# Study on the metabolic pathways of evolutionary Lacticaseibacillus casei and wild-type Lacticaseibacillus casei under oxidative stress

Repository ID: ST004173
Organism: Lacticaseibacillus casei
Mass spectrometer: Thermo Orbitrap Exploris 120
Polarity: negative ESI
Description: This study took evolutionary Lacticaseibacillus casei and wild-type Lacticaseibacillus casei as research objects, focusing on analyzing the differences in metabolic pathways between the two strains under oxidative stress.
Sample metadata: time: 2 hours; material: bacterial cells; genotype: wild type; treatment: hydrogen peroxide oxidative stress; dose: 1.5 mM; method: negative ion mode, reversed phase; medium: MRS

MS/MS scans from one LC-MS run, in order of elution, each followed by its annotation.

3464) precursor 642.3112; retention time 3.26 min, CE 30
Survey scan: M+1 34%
(74.0248, 1) <C2H4NO2->
(127.0514, 4) <C5H7N2O2->
(128.0353, 3) <C5H6NO3->
(184.0726, 4) <C7H10N3O3->
(185.0567, 2) <C7H9N2O4->
(187.0725, 7) <C7H11N2O4->
(202.0833, 2) <C7H12N3O4->
(209.0938, 2) <C10H13N2O3->
(226.1195, 3) <C10H16N3O3->
(236.1397, 2) <C12H18N3O2->
(283.1416, 4) <C12H19N4O4->
(300.1557, 1) <C13H22N3O5->
(301.1523, 2) <C12H21N4O5->
(340.1632, 2) <C14H22N5O5->
(341.1456, 1) <C13H25O10->
(357.1780, 4) <C15H25N4O6->
(358.1707, 2)
(370.2113, 1)
(410.2408, 3)
(414.2003, 2) <C17H28N5O7->
(424.2202, 2) <C19H30N5O6->
(438.2374, 1)
(454.2309, 4) <C20H32N5O7->
(456.2456, 7)
(467.2643, 2)
(468.2102, 5) <C20H30N5O8->
(472.2420, 4) <C20H34N5O8->
(511.2537, 4)
(523.2880, 3)
(567.2782, 9) <C25H39N6O9- loss of C2H5NO2>
(580.3107, 4) <C26H42N7O8- loss of CH2O3>
(598.3221, 2) <C26H44N7O9- loss of CO2>
(606.2895, 3) <C27H40N7O9- loss of 2 H2O>
(624.2998, 30) <C27H42N7O10- loss of H2O>
(625.3043, 2)
(642.3104, 100) <precursor>
Annotation: Ion C27H44N7O11-, likely [M-H]- of C27H45N7O11; structure open. Class: Carboxylic acids and derivatives.

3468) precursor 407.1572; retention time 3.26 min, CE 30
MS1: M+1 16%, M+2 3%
(88.0404, 30) <C3H6NO2->
(96.0089, 21) <C4H2NO2->
(98.0250, 2)
(113.0360, 4) <C4H5N2O2->
(127.0513, 4) <C5H7N2O2->
(128.0349, 3)
(130.0871, 2)
(131.0461, 3)
(153.0312, 5) <C6H5N2O3->
(155.0467, 2)
(171.0429, 3)
(172.0769, 9) <C11H10NO->
(186.0571, 3)
(218.0821, 5) <C12H12NO3->
(226.1194, 2)
(226.9458, 3)
(235.1082, 9) <C12H15N2O3->
(275.1040, 3)
(328.1305, 6) <C17H18N3O4- loss of CH5NO3>
(371.2665, 5)
(372.1201, 100) <C18H18N3O6- loss of H2O + NH3>
(372.1817, 3)
(373.1215, 3)
(389.1483, 4)
Annotation: Ion C18H23N4O7-, likely [M-H]- of C18H24N4O7; structure open.
Ranked candidates for C18H24N4O7 [M-H]-: CC(NC(=O)C(Cc1ccccc1)NC(=O)CNC(=O)C(N)CC(=O)O)C(=O)O (in silico), p=0.18 | not listed, p=0.82

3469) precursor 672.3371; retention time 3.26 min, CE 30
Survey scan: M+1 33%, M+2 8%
(119.0503, 3) <C8H7O->
(126.0197, 1)
(127.0513, 9) <C5H7N2O2->
(128.0354, 4) <C5H6NO3->
(145.0618, 8) <C5H9N2O3->
(153.0670, 6) <C7H9N2O2->
(169.0981, 3) <C8H13N2O2->
(180.1147, 2)
(186.1250, 3) <C8H16N3O2->
(198.1248, 8) <C9H16N3O2->
(206.0934, 2)
(224.1040, 12) <C10H14N3O3->
(224.1396, 2)
(242.0898, 1)
(242.1146, 52) <C10H16N3O4->
(243.1168, 1)
(248.1414, 2)
(250.1194, 2)
(255.1470, 2)
(259.1089, 21) <C14H15N2O3->
(266.1510, 17) <C13H20N3O3->
(283.1774, 1)
(323.1726, 6) <C15H23N4O4->
(326.1837, 1)
(344.1602, 2)
(352.1990, 25) <C16H26N5O4->
(356.1606, 2)
(420.2249, 3)
(429.2134, 4)
(458.2434, 1)
(502.2306, 13) <C24H32N5O7->
(522.3045, 6) <C24H40N7O6->
(566.2939, 7) <C25H40N7O8->
(642.3293, 3)
(654.3279, 3)
(672.3365, 100) <precursor>
Annotation: Ion C32H46N7O9-, likely [M-H]- of C32H47N7O9; structure open.
Ranked candidates for C32H47N7O9 [M-H]-: CC(N)C(=O)NC(C(=O)N1CCCC1C(=O)NC(Cc1ccc(O)cc1)C(=O)N1CCCC1C(=O)NC(CCC(N)=O)C(=O)O)C(C)C, p=0.16 | CC(=O)NC(CCCCN)C(=O)N1CCCC1C(=O)NC(Cc1ccc(O)cc1)C(=O)N1CCCC1C(=O)NC(CCC(N)=O)C(=O)O (in silico), p=0.05 | not listed, p=0.79

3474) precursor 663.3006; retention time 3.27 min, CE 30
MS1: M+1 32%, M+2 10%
(96.0090, 14) <C4H2NO2->
(98.0249, 10) <C4H4NO2->
(110.0249, 9) <C5H4NO2->
(114.0562, 6) <C5H8NO2->
(128.0360, 7) <C5H6NO3->
(129.1035, 13) <C6H13N2O->
(153.0666, 7) <C7H9N2O2->
(171.0776, 44) <C7H11N2O3->
(181.0624, 9) <C8H9N2O3->
(193.0623, 13) <C9H9N2O3->
(201.0883, 32) <C8H13N2O4->
(202.0516, 8) <C11H8NO3->
(224.1049, 6) <C10H14N3O3->
(226.1184, 13) <C8H14N6O2-•>
(236.1049, 8) <C11H14N3O3->
(244.1287, 11) <C8H16N6O3-•>
(259.1083, 38) <C14H15N2O3->
(331.0917, 7)
(335.1357, 29)
(347.1374, 17) <C18H21NO6-•>
(365.1451, 6) <C15H25O10->
(379.1264, 7) <C16H19N4O7->
(405.1795, 20)
(428.1445, 10)
(435.1878, 28)
(441.1783, 27) <C22H25N4O6->
(453.1779, 30)
(471.1858, 11)
(485.1680, 100) <C23H25N4O8->
(503.1785, 8) <C23H27N4O9->
(515.1782, 95) <C24H27N4O9->
(533.1887, 11) <C24H29N4O10->
(558.2606, 12)
(615.2794, 34) <C29H39N6O9- loss of CH4O2>
(645.2885, 97) <C30H41N6O10- loss of H2O>
(663.2992, 57) <precursor>
Annotation: Ion C30H43N6O11-, likely [M-H]- of C30H44N6O11; structure open. Class: Polypeptides.

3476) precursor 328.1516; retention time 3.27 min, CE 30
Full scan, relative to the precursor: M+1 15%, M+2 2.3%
(74.0247, 34) <C2H4NO2->
(82.0296, 3)
(86.0247, 5) <C3H4NO2->
(104.0354, 38) <C3H6NO3->
(114.0558, 2)
(127.0513, 26) <C5H7N2O2->
(128.0356, 4)
(140.0713, 2)
(141.0671, 9) <C6H9N2O2->
(153.0663, 2)
(153.1028, 4) <C8H13N2O->
(154.0146, 6) <C6H4NO4->
(165.1031, 2)
(179.1187, 6) <C10H15N2O->
(180.1031, 5) <C10H14NO2->
(183.1138, 3)
(195.0781, 4) <C9H11N2O3->
(197.1297, 8) <C10H17N2O2->
(223.1089, 79) <C11H15N2O3->
(223.1426, 4)
(236.1405, 10) <C12H18N3O2- loss of C2H4O4>
(240.1358, 2)
(241.1196, 26) <C11H17N2O4- loss of C3H5NO2>
(254.1511, 41) <C12H20N3O3- loss of C2H2O3>
(266.1510, 75) <C13H20N3O3- loss of CH2O3>
(284.1614, 14) <C13H22N3O4- loss of CO2>
(298.1409, 100) <C13H20N3O5- loss of CH2O>
(310.1406, 3)
(328.1515, 30) <precursor>
Annotation: Ion formula C14H22N3O6-; adduct and structure open.

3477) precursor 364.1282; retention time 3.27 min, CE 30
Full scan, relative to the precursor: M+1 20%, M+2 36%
(55.8941, 4)
(74.0247, 23) <C2H4NO2->
(88.0405, 14) <C3H6NO2->
(104.0350, 22) <C3H6NO3->
(127.0518, 8) <C5H7N2O2->
(223.1091, 26) <C11H15N2O3->
(241.1198, 18) <C11H17N2O4->
(250.1743, 4)
(254.1514, 9) <C12H20N3O3->
(266.1520, 33)
(284.1617, 6) <C13H22N3O4- loss of CHClO2>
(298.1406, 75) <C13H20N3O5- loss of CH3ClO>
(302.1891, 6)
(320.1620, 13)
(328.1516, 100) <C14H22N3O6- loss of HCl>
(334.1760, 8)
Annotation: Ion C14H23ClN3O6-, likely [M+Cl]- of C14H23N3O6; structure open.
Ranked candidates for C14H23N3O6 [M+Cl]-: CCC(C)C(NC(=O)C1CCC(=O)N1)C(=O)NC(CO)C(=O)O (in silico), p=0.09 | CC(C)CC(NC(=O)C1CCC(=O)N1)C(=O)NC(CO)C(=O)O (in silico), p=0.06 | not listed, p=0.85

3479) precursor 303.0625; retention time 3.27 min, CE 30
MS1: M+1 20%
(71.0137, 10) <C3H3O2->
(115.0037, 44) <C4H3O4->
(144.0456, 57) <C9H6NO->
(146.0611, 3)
(187.0515, 100) <C10H7N2O2->
(187.0841, 2)
(187.1089, 2)
(188.0362, 5) <C10H6NO3->
(197.0711, 3)
(215.0821, 9) <C12H11N2O2- loss of C2O4>
(241.0615, 15) <C13H9N2O3- loss of CH2O3>
(259.0724, 41) <C13H11N2O4- loss of CO2>
(303.0616, 19) <precursor>
Annotation: Ion formula C14H11N2O6-; adduct and structure open. Class: Carboxylic acids and derivatives.

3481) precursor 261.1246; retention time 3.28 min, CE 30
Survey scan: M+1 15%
(91.0553, 13) <C7H7->
(109.0170, 3)
(113.0359, 4) <C4H5N2O2->
(113.0721, 84) <C5H9N2O->
(126.0436, 11) <C5H6N2O2-•>
(147.0452, 31) <C9H7O2->
(148.0769, 3)
(164.0718, 7) <C9H10NO2- loss of C5H7NO>
(175.0878, 5) <C10H11N2O- loss of C4H6O2>
(199.0877, 2)
(200.0717, 4) <C12H10NO2- loss of C2H7NO>
(217.0984, 5) <C12H13N2O2- loss of C2H4O>
(217.1349, 11) <C13H17N2O- loss of CO2>
(261.1245, 100) <precursor>
Annotation: Ion formula C14H17N2O3-; adduct and structure open. Class: Carboxylic acids and derivatives. May be an in-source fragment.

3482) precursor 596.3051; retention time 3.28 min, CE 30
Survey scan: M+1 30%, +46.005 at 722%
(74.0247, 6) <C2H4NO2->
(128.0355, 2)
(170.0939, 4)
(210.0894, 4)
(212.1044, 2)
(226.9504, 3)
(240.1721, 5) <C12H22N3O2->
(284.1357, 7)
(284.1637, 7) <C14H18N7->
(341.1844, 6)
(398.2053, 2)
(433.2576, 3)
(477.2465, 10) <C22H33N6O6->
(508.2911, 2)
(552.2789, 100) <C24H38N7O8- loss of C2H4O>
(553.2849, 5)
(596.2992, 17) <precursor>
Annotation: Ion C26H42N7O9-, likely [M-H]- of C26H43N7O9; structure open. Class: Polypeptides.

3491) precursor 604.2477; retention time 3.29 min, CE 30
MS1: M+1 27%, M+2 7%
(127.0516, 2)
(128.0353, 5) <C5H6NO3->
(138.0560, 3)
(184.0728, 17) <C7H10N3O3->
(197.1296, 4)
(202.0835, 9) <C7H12N3O4->
(207.0413, 2)
(228.0992, 4) <C9H14N3O4->
(241.1194, 100) <C11H17N2O4->
(246.1095, 41) <C9H16N3O5->
(277.1198, 3)
(321.1093, 12) <C15H17N2O6->
(339.1197, 12) <C15H19N2O7->
(586.2365, 13) <C24H36N5O12- loss of H2O>
(604.2515, 3) <precursor>
Annotation: Ion C24H38N5O13-, likely [M-H]- of C24H39N5O13; structure open. Class: Carboxylic acids and derivatives.

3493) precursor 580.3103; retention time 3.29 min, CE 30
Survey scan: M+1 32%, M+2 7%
(74.0247, 11) <C2H4NO2->
(128.0356, 1) <C5H6NO3->
(153.0673, 1) <C7H9N2O2->
(155.0829, 1) <C7H11N2O2->
(170.0936, 6) <C7H12N3O2->
(172.1095, 2) <C7H14N3O2->
(173.0929, 2) <C7H13N2O3->
(178.0872, 1)
(195.1143, 1) <C10H15N2O2->
(199.0736, 1)
(208.1465, 1)
(213.1244, 1) <C10H17N2O3->
(226.1563, 8) <C11H20N3O2->
(226.9457, 1)
(252.1352, 4) <C12H18N3O3->
(265.1677, 1)
(269.1624, 3) <C12H21N4O3->
(270.1459, 13) <C12H20N3O4->
(283.1772, 4)
(309.1569, 1) <C14H21N4O4->
(326.1836, 20) <C14H24N5O4->
(327.1668, 7) <C14H23N4O5->
(340.2001, 1)
(380.2328, 1)
(382.2440, 1)
(404.2672, 2) <C21H34N5O3->
(406.2121, 1)
(423.2377, 1)
(426.2372, 1)
(461.2886, 4) <C23H37N6O4->
(479.2979, 1) <C23H39N6O5->
(505.2782, 11) <C24H37N6O6- loss of C2H5NO2>
(523.2869, 3)
(536.3235, 3)
(562.3021, 1)
(580.3104, 100) <precursor>
Annotation: Ion C26H42N7O8-, likely [M-H]- of C26H43N7O8; structure open. Class: Polypeptides.

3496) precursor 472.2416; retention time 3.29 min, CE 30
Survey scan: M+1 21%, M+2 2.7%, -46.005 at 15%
(96.0091, 5) <C4H2NO2->
(127.0513, 3)
(128.0353, 68) <C5H6NO3->
(130.0873, 9) <C6H12NO2->
(197.1294, 11) <C10H17N2O2->
(212.1040, 15) <C9H14N3O3->
(224.0678, 7) <C9H10N3O4->
(230.1146, 3)
(241.1193, 100) <C11H17N2O4->
(259.1300, 6) <C11H19N2O5->
(324.1206, 2)
(437.2485, 3)
(454.2327, 5)
(472.2425, 10) <precursor>
Annotation: Ion formula C20H34N5O8-; adduct and structure open.

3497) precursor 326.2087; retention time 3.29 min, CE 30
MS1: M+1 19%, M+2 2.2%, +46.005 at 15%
(114.0560, 100) <C5H8NO2->
(211.1451, 21) <C11H19N2O2->
(282.2186, 13) <C15H28N3O2- loss of CO2>
(326.2083, 7) <precursor>
Annotation: Ion formula C16H28N3O4-; adduct and structure open. Class: Carboxylic acids and derivatives.

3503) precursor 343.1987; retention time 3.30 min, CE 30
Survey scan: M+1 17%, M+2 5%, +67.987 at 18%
(73.0407, 39) <C2H5N2O->
(74.0247, 66) <C2H4NO2->
(87.0563, 3)
(96.0092, 8) <C4H2NO2->
(98.0249, 14) <C4H4NO2->
(113.0362, 3)
(116.0717, 87) <C5H10NO2->
(129.1033, 19) <C6H13N2O->
(130.0874, 5) <C6H12NO2->
(140.0718, 6) <C7H10NO2->
(143.1190, 4)
(151.0878, 3)
(155.0823, 4)
(169.0981, 15) <C8H13N2O2->
(173.0934, 10) <C7H13N2O3->
(185.1655, 4) <C10H21N2O->
(186.1260, 4)
(187.1089, 5) <C8H15N2O3->
(194.1186, 10) <C11H16NO2->
(196.0618, 6) <C9H10NO4->
(209.0932, 7) <C10H13N2O3->
(213.0878, 8) <C9H13N2O4->
(224.1139, 3)
(226.1197, 100) <C10H16N3O3->
(226.9561, 7)
(229.1562, 9) <C11H21N2O3->
(240.1723, 3)
(242.1876, 28) <C12H24N3O2->
(268.1664, 5) <C13H22N3O3- loss of C2H5NO2>
(270.1485, 3)
(281.1987, 3)
(299.1407, 5)
(299.2088, 29) <C14H27N4O3- loss of CO2>
(309.1466, 13)
(326.1716, 25) <C15H24N3O5- loss of NH3>
(343.1989, 99) <precursor>
Annotation: Ion C15H27N4O5-, likely [M-H]- of C15H28N4O5; structure open.

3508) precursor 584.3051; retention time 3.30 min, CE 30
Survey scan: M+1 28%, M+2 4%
(64.9238, 5)
(74.0246, 3) <C2H4NO2->
(98.0251, 1) <C4H4NO2->
(110.0246, 1)
(128.0354, 1) <C5H6NO3->
(130.0621, 1) <C4H8N3O2->
(145.0619, 2) <C5H9N2O3->
(169.0985, 2) <C8H13N2O2->
(186.0884, 7) <C7H12N3O3->
(186.1246, 1)
(187.0727, 1)
(187.1088, 1) <C8H15N2O3->
(200.1409, 1)
(227.1416, 1)
(243.1464, 1)
(244.1292, 2)
(257.1623, 1) <C11H21N4O3->
(283.1423, 1)
(299.1732, 1) <C13H23N4O4->
(301.1508, 2)
(314.1849, 1)
(338.1847, 1)
(339.1687, 1)
(356.1936, 21)
(357.1836, 1)
(370.2084, 6) <C15H32NO9->
(397.2110, 1)
(398.2107, 1)
(414.1989, 17) <C17H28N5O7->
(453.1970, 1)
(455.2587, 1)
(509.2704, 1)
(540.3098, 1)
(554.2922, 1)
(566.2819, 1)
(584.3046, 100) <precursor>
Annotation: Ion C25H42N7O9-, likely [M-H]- of C25H43N7O9; structure open.

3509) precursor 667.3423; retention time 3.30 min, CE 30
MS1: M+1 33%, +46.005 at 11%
(74.0246, 3)
(240.1714, 2)
(241.1305, 3)
(284.1619, 6) <C13H22N3O4->
(341.1844, 5) <C16H21N8O->
(355.1732, 11)
(371.1935, 4) <C16H27N4O6->
(495.2567, 12) <C22H35N6O7->
(504.2947, 2)
(548.2829, 10) <C25H38N7O7->
(579.2337, 3)
(623.3160, 100) <C27H43N8O9- loss of C2H4O>
(624.3171, 6)
Annotation: Ion C29H47N8O10-, likely [M-H]- of C29H48N8O10; structure open.

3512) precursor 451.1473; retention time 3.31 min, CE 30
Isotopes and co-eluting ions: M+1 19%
(73.0410, 3)
(96.0091, 8) <C4H2NO2->
(109.0169, 35) <C5H3NO2-•>
(110.0249, 10) <C5H4NO2->
(113.0355, 5) <C4H5N2O2->
(127.0505, 2)
(128.0363, 2)
(152.0463, 3)
(153.0305, 74) <C6H5N2O3->
(164.0721, 3)
(170.0571, 100) <C6H8N3O3->
(171.0412, 21) <C6H7N2O4->
(185.0933, 3)
(188.0677, 23) <C6H10N3O4->
(200.0718, 4) <C12H10NO2->
(241.1199, 2)
(244.0615, 77) <C13H10NO4->
(257.0940, 3)
(267.0732, 3)
(301.0819, 3)
(318.1086, 2)
(398.0993, 13) <C19H16N3O7- loss of 2 H2O + NH3>
(415.1258, 5) <C19H19N4O7- loss of 2 H2O>
(433.1393, 3)
Annotation: Ion C19H23N4O9-, likely [M-H]- of C19H24N4O9; structure open. Class: Polypeptides.
Ranked candidates for C19H24N4O9 [M-H]-: NC(CC(=O)O)C(=O)NCC(=O)NC(CC(=O)O)C(=O)NC(Cc1ccccc1)C(=O)O (in silico), p=0.21 | not listed, p=0.79

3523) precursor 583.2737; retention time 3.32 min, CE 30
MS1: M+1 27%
(74.0248, 13) <C2H4NO2->
(110.0250, 3) <C5H4NO2->
(114.0563, 2)
(127.0512, 2)
(128.0354, 13) <C5H6NO3->
(130.0874, 5) <C6H12NO2->
(141.0668, 2)
(167.0464, 1)
(169.0619, 2)
(184.0731, 1)
(185.0569, 16) <C7H9N2O4->
(186.0886, 2)
(187.0723, 4) <C7H11N2O4->
(223.0724, 3) <C10H11N2O4->
(226.0834, 3) <C9H12N3O4->
(227.1402, 17) <C11H19N2O3->
(244.0948, 4)
(266.1147, 2)
(284.1608, 2)
(298.1037, 3)
(315.1310, 13) <C12H19N4O6->
(337.1156, 2)
(353.2201, 2)
(355.1240, 5)
(356.1939, 4) <C15H26N5O5->
(373.1364, 8) <C14H21N4O8->
(397.2093, 69) <C18H29N4O6->
(398.2113, 2)
(414.2010, 3)
(424.2216, 3)
(452.1751, 3)
(468.2079, 4)
(508.2381, 2)
(521.2715, 2)
(565.2625, 9) <C25H37N6O9- loss of H2O>
(583.2730, 100) <precursor>
Annotation: Ion formula C25H39N6O10-; adduct and structure open. Class: Carboxylic acids and derivatives.
